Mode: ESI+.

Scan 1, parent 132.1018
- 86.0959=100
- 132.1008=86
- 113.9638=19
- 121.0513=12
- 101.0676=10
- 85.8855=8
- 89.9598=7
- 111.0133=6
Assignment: Ion C6H14NO2+, likely [M+H]+ of C6H13NO2; structure open. Likely class: Carboxylic acids and derivatives. RT 4.3 min.
Candidates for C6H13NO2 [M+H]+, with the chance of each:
Isoleucine, CCC(C)C(N)C(=O)O, p=0.13
Leucine, CC(C)CC(N)C(=O)O, p=0.05
other, p=0.82
Peak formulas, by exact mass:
86.0959: C5H12N+
132.1008: C6H14NO2+ precursor

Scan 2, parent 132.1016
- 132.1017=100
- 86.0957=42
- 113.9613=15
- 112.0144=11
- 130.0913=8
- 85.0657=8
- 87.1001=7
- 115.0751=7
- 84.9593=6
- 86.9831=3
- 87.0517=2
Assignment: Ion C6H14NO2+, likely [M+H]+ of C6H13NO2; structure open. Likely class: Carboxylic acids and derivatives. RT 2.1 min.
Candidates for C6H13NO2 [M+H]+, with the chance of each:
Leucine, CC(C)CC(N)C(=O)O, p=0.15
Isoleucine, CCC(C)C(N)C(=O)O, p=0.04
other, p=0.81
Peak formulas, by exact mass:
85.0657: C5H9O+
86.0957: C5H12N+
115.0751: C6H11O2+
132.1017: C6H14NO2+ precursor

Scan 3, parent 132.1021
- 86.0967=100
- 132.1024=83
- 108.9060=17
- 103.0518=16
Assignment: Ion C6H14NO2+, likely [M+H]+ of C6H13NO2; structure open. Likely class: Carboxylic acids and derivatives. RT 4.4 min.
Candidates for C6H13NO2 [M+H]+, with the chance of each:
Isoleucine, CCC(C)C(N)C(=O)O, p=0.26
Leucine, CC(C)CC(N)C(=O)O, p=0.05
other, p=0.69
Peak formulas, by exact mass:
86.0967: C5H12N+
132.1024: C6H14NO2+ precursor

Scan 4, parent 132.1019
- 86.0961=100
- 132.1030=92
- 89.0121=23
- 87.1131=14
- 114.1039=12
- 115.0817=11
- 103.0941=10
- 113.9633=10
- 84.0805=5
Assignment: Ion C6H14NO2+, likely [M+H]+ of C6H13NO2; structure open. Likely class: Carboxylic acids and derivatives. RT 3.7 min.
Candidates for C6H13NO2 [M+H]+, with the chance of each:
Leucine, CC(C)CC(N)C(=O)O, p=0.12
other, p=0.88
Peak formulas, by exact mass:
84.0805: C5H10N+
86.0961: C5H12N+
132.1030: C6H14NO2+ precursor

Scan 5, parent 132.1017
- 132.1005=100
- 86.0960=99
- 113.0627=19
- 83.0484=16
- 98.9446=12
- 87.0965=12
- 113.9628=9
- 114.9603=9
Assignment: Ion C6H14NO2+, likely [M+H]+ of C6H13NO2; structure open. Likely class: Carboxylic acids and derivatives. RT 3.2 min.
Candidates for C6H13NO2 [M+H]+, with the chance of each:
Leucine, CC(C)CC(N)C(=O)O, p=0.26
Isoleucine, CCC(C)C(N)C(=O)O, p=0.03
other, p=0.71
Peak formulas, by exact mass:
83.0484: C5H7O+
86.0960: C5H12N+
132.1005: C6H14NO2+ precursor

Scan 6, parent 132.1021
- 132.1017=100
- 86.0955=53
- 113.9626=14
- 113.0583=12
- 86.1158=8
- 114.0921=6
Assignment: Ion C6H14NO2+, likely [M+H]+ of C6H13NO2; structure open. RT 0.9 min.
Candidates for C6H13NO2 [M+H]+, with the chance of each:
Isoleucine, CCC(C)C(N)C(=O)O, p=0.22
Leucine, CC(C)CC(N)C(=O)O, p=0.04
other, p=0.74
Peak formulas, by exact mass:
86.0955: C5H12N+
114.0921: C6H12NO+
132.1017: C6H14NO2+ precursor

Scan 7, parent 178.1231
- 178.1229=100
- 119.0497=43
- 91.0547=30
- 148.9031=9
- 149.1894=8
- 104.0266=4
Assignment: Ion formula C11H16NO+; adduct and structure open. RT 9.9 min.
Peak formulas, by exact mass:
91.0547: C7H7+
119.0497: C8H7O+
178.1229: C11H16NO+ precursor

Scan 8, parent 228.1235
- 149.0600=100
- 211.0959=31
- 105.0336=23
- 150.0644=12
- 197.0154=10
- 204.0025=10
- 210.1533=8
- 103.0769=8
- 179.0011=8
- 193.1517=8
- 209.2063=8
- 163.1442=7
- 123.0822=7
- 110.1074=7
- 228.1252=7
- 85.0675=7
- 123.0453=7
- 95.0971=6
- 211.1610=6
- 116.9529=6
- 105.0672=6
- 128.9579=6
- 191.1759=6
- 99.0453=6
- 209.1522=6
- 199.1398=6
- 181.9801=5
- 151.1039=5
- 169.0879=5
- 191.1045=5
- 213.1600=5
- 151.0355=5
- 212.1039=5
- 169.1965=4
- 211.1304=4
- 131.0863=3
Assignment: Ion formula C11H18NO4+; adduct and structure open. RT 1.8 min.
Peak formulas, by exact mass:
105.0336: C7H5O+
149.0600: C9H9O2+
211.0959: C11H15O4+
228.1252: C11H18NO4+ precursor

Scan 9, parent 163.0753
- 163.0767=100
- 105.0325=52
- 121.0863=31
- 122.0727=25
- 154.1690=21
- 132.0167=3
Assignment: Ion formula C10H11O2+; adduct and structure open. May be an in-source fragment. RT 9.6 min.
Peak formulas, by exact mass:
105.0325: C7H5O+
122.0727: C8H10O+•
163.0767: C10H11O2+ precursor

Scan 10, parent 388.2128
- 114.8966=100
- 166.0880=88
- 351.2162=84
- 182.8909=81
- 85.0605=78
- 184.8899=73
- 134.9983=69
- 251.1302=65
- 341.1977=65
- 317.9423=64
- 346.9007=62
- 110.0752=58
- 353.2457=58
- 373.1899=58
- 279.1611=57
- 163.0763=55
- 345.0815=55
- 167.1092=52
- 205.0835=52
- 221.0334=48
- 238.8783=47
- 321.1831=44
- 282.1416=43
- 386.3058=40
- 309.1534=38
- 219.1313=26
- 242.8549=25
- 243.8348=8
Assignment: Not annotated. RT 8.8 min.

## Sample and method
Organism: Homo sapiens
MS platform: maXis
Preparation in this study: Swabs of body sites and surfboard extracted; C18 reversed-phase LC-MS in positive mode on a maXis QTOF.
Material: skin swab: Naval
Method: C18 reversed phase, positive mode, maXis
Project: Surferbiome Ireland
